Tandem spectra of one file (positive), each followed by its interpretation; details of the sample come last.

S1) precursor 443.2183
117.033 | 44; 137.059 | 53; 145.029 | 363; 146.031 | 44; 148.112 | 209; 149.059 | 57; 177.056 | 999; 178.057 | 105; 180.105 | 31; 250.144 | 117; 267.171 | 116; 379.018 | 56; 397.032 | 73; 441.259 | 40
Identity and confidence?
The ion is C24H31N2O6+. Observed at 4.2 min.
Annotated peaks: 117.033 C8H5O+; 137.059 C8H9O2+; 145.029 C9H5O2+; 148.112 C10H14N+; 149.059 C9H9O2+; 177.056 C10H9O3+; 250.144 C14H20NO3+; 267.171 C14H23N2O3+

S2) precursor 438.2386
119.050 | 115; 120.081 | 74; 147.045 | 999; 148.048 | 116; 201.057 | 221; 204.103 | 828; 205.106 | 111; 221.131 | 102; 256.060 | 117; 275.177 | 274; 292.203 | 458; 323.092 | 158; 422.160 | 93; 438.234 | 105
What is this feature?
C25H31N3O4, [M+H]+: Dicoumaroyl Spermidine or an isomer (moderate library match). O=C(C=Cc1ccc(O)cc1)NCCCCNCCCNC(=O)C=Cc1ccc(O)cc1. Observed at 3.6 min.
Annotated peaks: 119.050 C8H7O+; 147.045 C9H7O2+; 204.103 C12H14NO2+; 275.177 C16H23N2O2+; 292.203 C16H26N3O2+

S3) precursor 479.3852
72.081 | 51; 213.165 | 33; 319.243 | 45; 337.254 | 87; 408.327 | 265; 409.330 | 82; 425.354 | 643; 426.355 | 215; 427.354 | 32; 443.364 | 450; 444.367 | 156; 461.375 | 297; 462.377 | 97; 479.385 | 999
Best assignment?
Tentative: Putrescine-CA (C28H50N2O4, [M+H]+), CC(CCC(=O)NCCCCN)C1CCC2C3C(O)CC4CC(O)CCC4(C)C3CC(O)C12C, or a close isomer. Observed at 4.7 min.
Annotated peaks: 72.081 C4H10N+; 213.165 C16H21+; 408.327 C28H42NO+; 425.354 C28H45N2O+; 443.364 C28H47N2O2+; 461.375 C28H49N2O3+; 479.385 C28H51N2O4+ (precursor)

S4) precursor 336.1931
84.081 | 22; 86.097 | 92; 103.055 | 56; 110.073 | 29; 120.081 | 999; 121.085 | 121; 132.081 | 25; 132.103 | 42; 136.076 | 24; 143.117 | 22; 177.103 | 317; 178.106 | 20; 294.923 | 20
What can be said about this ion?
C17H26N3O4+; most likely C17H25N3O4 as [M+H]+. No structure assigned. Observed at 3.7 min.
Annotated peaks: 86.097 C5H12N+; 103.055 C8H7+; 120.081 C8H10N+; 132.103 C6H14NO2+; 177.103 C10H13N2O+
Candidates for C17H25N3O4 [M+H]+, with the chance of each: Gly-Phe-Leu, CC(C)CC(NC(=O)C(Cc1ccccc1)NC(=O)CN)C(=O)O, p=0.20; Gly-Phe-Ile, CCC(C)C(NC(=O)C(Cc1ccccc1)NC(=O)CN)C(=O)O, p=0.06; Phe-Gly-Leu, CC(C)CC(NC(=O)CNC(=O)C(N)Cc1ccccc1)C(=O)O, p=0.03; not listed, p=0.71

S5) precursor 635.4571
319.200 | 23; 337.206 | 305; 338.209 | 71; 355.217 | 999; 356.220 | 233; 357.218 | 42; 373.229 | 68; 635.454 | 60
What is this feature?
No annotation. Observed at 7.1 min.

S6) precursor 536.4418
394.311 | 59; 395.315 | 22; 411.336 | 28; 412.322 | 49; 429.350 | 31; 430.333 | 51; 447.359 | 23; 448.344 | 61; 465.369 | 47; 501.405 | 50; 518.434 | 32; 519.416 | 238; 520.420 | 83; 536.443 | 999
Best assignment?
C31H58N3O4+; most likely C31H57N3O4 as [M+H]+. No structure assigned. Observed at 4.3 min.
Annotated peaks: 447.359 C27H47N2O3+; 448.344 C27H46NO4+; 465.369 C27H49N2O4+; 501.405 C31H53N2O3+; 518.434 C31H56N3O3+; 519.416 C31H55N2O4+; 536.443 C31H58N3O4+ (precursor)
Candidates for C31H57N3O4 [M+H]+, with the chance of each: CC(CCC(=O)NCCCNCCCCN)C1CCC2C3C(O)C(O)C4CC(O)CCC4(C)C3CCC12C (in silico), p=0.11; Spermidine-CA, CC(CCC(=O)NCCCNCCCCN)C1CCC2C3C(O)CC4CC(O)CCC4(C)C3CC(O)C12C (in silico), p=0.03; not listed, p=0.86

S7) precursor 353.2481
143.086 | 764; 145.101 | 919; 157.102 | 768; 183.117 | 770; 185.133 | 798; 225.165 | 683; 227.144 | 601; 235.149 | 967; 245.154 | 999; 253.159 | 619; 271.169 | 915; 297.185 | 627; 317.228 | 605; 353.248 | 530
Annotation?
The ion is C24H33O2+. Likely class: Steroids and steroid derivatives. Observed at 5.2 min.
Annotated peaks: 143.086 C11H11+; 145.101 C11H13+; 157.102 C12H13+; 183.117 C14H15+; 185.133 C14H17+; 225.165 C17H21+; 227.144 C16H19O+; 235.149 C18H19+; 245.154 C16H21O2+; 253.159 C18H21O+; 271.169 C18H23O2+; 297.185 C20H25O2+; 317.228 C24H29+; 353.248 C24H33O2+ (precursor)

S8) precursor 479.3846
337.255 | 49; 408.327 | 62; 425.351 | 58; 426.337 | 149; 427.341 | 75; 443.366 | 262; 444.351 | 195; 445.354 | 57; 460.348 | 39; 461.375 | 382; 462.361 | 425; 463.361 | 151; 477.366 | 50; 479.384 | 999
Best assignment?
The ion is C28H51N2O4+. Observed at 4.4 min.
Annotated peaks: 408.327 C28H42NO+; 426.337 C28H44NO2+; 443.366 C28H47N2O2+; 444.351 C28H46NO3+; 461.375 C28H49N2O3+; 462.361 C28H48NO4+; 479.384 C28H51N2O4+ (precursor)

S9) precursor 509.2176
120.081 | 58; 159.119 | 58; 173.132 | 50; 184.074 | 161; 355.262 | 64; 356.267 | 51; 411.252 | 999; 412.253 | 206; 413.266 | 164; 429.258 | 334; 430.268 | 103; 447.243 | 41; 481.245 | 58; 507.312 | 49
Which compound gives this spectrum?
C24H38NaO8S+; most likely C24H38O8S as [M+Na]+. No structure assigned. Observed at 4.9 min.
Annotated peaks: 159.119 C12H15+; 355.262 C22H36NaO2+; 411.252 C24H36NaO4+; 413.266 C24H38NaO4+
Candidates for C24H38O8S [M+Na]+, with the chance of each: CC(CCC(=O)O)C1CCC2C3C(O)CC4CC(OS(=O)(=O)O)CCC4(C)C3CC(=O)C12C (in silico), p=0.13; CC(CCC(=O)O)C1CCC2C3C(OS(=O)(=O)O)CC4CC(=O)CCC4(C)C3CC(O)C12C, p=0.13; CC(CCC(=O)O)C1CCC2C3C(=O)CC4CC(O)CCC4(C)C3CC(OS(=O)(=O)O)C12C (in silico), p=0.03; not listed, p=0.71

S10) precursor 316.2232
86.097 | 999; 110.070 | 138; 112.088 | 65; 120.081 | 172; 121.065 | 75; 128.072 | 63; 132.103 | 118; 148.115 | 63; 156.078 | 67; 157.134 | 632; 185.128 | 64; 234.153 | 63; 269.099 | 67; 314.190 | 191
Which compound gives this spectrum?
C15H30N3O4+; most likely C15H29N3O4 as [M+H]+. No structure assigned. Observed at 3.4 min.
Annotated peaks: 86.097 C5H12N+; 112.088 C5H10N3+; 120.081 C8H10N+; 121.065 C8H9O+; 128.072 C6H10NO2+; 132.103 C6H14NO2+; 157.134 C8H17N2O+; 185.128 C9H17N2O2+

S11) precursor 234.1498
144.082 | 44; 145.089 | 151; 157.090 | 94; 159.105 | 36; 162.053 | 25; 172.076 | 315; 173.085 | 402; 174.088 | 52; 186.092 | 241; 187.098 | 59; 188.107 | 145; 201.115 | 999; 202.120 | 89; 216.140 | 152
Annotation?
The ion is C14H20NO2+. Observed at 3.9 min.
Annotated peaks: 144.082 C10H10N+; 172.076 C11H10NO+; 186.092 C12H12NO+; 188.107 C12H14NO+; 216.140 C14H18NO+

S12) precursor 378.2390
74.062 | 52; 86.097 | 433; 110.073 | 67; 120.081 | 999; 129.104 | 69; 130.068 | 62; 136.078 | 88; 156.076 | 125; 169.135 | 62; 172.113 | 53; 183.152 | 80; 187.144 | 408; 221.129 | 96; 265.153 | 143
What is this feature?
C20H32N3O4+; most likely C20H31N3O4 as [M+H]+. No structure assigned. Observed at 3.7 min.
Annotated peaks: 86.097 C5H12N+; 120.081 C8H10N+; 129.104 C6H13N2O+; 169.135 C9H17N2O+; 172.113 C12H14N+; 187.144 C9H19N2O2+; 221.129 C12H17N2O2+

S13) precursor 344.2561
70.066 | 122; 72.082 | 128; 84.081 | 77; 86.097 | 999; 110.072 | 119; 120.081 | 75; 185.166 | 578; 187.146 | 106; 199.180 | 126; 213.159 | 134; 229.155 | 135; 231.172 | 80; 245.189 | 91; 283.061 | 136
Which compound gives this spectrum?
C17H34N3O4+; most likely C17H33N3O4 as [M+H]+. No structure assigned. Observed at 3.5 min.
Annotated peaks: 70.066 C4H8N+; 72.082 C4H10N+; 84.081 C5H10N+; 86.097 C5H12N+; 110.072 C5H8N3+; 120.081 C8H10N+; 185.166 C10H21N2O+; 187.146 C9H19N2O2+; 199.180 C11H23N2O+; 213.159 C11H21N2O2+; 229.155 C11H21N2O3+; 231.172 C11H23N2O3+

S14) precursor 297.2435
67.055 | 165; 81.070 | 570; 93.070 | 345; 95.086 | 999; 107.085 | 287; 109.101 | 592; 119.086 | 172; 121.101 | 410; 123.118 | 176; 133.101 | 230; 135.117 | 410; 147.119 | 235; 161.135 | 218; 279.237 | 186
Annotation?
The ion is C18H33O3+. Observed at 5.9 min.
Annotated peaks: 67.055 C5H7+; 81.070 C6H9+; 93.070 C7H9+; 95.086 C7H11+; 107.085 C8H11+; 109.101 C8H13+; 119.086 C9H11+; 121.101 C9H13+; 123.118 C9H15+; 133.101 C10H13+; 135.117 C10H15+

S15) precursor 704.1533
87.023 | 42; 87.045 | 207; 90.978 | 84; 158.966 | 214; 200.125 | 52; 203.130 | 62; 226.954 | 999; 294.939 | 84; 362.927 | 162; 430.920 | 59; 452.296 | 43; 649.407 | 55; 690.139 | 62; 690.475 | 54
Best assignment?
Ion C28H32F2N3O14S+; neutral C28H31F2N3O14S, RDBE 14; structure open. Observed at 12.0 min.
Annotated peaks: 87.045 C4H7O2+; 158.966 C4FN2O2S+; 200.125 C11H16F2N+; 203.130 C10H19O4+; 690.139 C27H30F2N3O14S+

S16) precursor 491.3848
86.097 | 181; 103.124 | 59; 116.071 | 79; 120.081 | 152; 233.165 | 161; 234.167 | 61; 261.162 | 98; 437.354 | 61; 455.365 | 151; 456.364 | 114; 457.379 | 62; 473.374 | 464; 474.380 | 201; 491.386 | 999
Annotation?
Best ion formula, uncertain: C29H51N2O4+. Observed at 4.5 min.
Annotated peaks: 86.097 C5H12N+; 103.124 C5H15N2+; 116.071 C5H10NO2+; 120.081 C8H10N+; 233.165 C14H21N2O+; 261.162 C15H21N2O2+; 437.354 C29H45N2O+; 455.365 C29H47N2O2+; 473.374 C29H49N2O3+; 491.386 C29H51N2O4+ (precursor)

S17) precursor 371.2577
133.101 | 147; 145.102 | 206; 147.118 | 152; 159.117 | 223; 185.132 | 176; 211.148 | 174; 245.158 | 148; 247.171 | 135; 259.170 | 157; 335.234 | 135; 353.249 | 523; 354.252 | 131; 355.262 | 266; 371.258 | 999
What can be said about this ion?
The ion is C24H35O3+. Likely class: Steroids and steroid derivatives. May be an in-source fragment. Observed at 5.5 min.
Annotated peaks: 133.101 C10H13+; 145.102 C11H13+; 147.118 C11H15+; 159.117 C12H15+; 185.132 C14H17+; 211.148 C16H19+; 247.171 C16H23O2+; 259.170 C17H23O2+; 353.249 C24H33O2+; 371.258 C24H35O3+ (precursor)

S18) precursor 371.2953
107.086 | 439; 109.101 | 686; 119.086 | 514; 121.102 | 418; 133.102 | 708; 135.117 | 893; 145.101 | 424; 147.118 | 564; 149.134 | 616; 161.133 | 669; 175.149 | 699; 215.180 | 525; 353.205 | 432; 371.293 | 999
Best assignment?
The ion is C25H39O2+. Likely class: Steroids and steroid derivatives. Observed at 7.3 min.
Annotated peaks: 107.086 C8H11+; 109.101 C8H13+; 119.086 C9H11+; 121.102 C9H13+; 133.102 C10H13+; 135.117 C10H15+; 145.101 C11H13+; 147.118 C11H15+; 149.134 C11H17+; 161.133 C12H17+; 175.149 C13H19+; 215.180 C16H23+; 371.293 C25H39O2+ (precursor)

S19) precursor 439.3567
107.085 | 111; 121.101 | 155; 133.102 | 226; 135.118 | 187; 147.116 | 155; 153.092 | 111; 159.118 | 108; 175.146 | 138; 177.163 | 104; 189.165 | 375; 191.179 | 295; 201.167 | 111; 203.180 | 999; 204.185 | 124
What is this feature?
The ion is C30H47O2+. Likely class: Prenol lipids. Observed at 6.6 min.
Annotated peaks: 107.085 C8H11+; 121.101 C9H13+; 133.102 C10H13+; 135.118 C10H15+; 147.116 C11H15+; 153.092 C9H13O2+; 159.118 C12H15+; 177.163 C13H21+; 189.165 C14H21+; 191.179 C14H23+; 203.180 C15H23+

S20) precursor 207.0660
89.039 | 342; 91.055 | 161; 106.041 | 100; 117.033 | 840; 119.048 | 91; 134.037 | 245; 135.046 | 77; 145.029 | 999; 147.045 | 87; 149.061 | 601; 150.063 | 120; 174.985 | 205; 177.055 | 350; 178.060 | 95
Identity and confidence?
Level 3: related to the [M+H]+ ion of IsoFerulic acid, COc1ccc(C=CC(=O)O)cc1O, with +C (+12.0000 Da). Ion C11H11O4+, neutral C11H10O4. Treat the relationship as a lead only. Observed at 4.6 min.
Annotated peaks: 89.039 C7H5+; 91.055 C7H7+; 117.033 C8H5O+; 119.048 C8H7O+; 135.046 C8H7O2+; 145.029 C9H5O2+; 147.045 C9H7O2+; 149.061 C9H9O2+; 177.055 C10H9O3+

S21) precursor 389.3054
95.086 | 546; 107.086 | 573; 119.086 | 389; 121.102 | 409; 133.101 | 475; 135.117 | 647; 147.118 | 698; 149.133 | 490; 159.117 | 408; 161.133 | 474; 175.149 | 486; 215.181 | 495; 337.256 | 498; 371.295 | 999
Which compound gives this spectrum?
The ion is C25H41O3+. Observed at 7.3 min.
Annotated peaks: 95.086 C7H11+; 107.086 C8H11+; 119.086 C9H11+; 121.102 C9H13+; 133.101 C10H13+; 135.117 C10H15+; 147.118 C11H15+; 149.133 C11H17+; 159.117 C12H15+; 161.133 C12H17+; 175.149 C13H19+; 215.181 C16H23+; 337.256 C24H33O+; 371.295 C25H39O2+
Candidates for C25H42O4 [M+H-H2O]+, with the chance of each: Methyl Deoxycholate, COC(=O)CCC(C)C1CCC2C3CCC4CC(O)CCC4(C)C3CC(O)C12C, p=0.23; COC1CCC2(C)C(CCC3C2CC(O)C2(C)C(C(C)CCC(=O)O)CCC32)C1, p=0.03; not listed, p=0.74

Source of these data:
Organism: Mus musculus
MS platform: maXis
Preparation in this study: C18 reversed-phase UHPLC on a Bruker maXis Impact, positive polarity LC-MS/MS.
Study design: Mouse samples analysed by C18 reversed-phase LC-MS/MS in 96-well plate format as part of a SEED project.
Sample metadata: method: C18 reversed-phase UHPLC, positive mode, maXis Impact
Title: SEED - select analysis files
Tags: SEED
MassIVE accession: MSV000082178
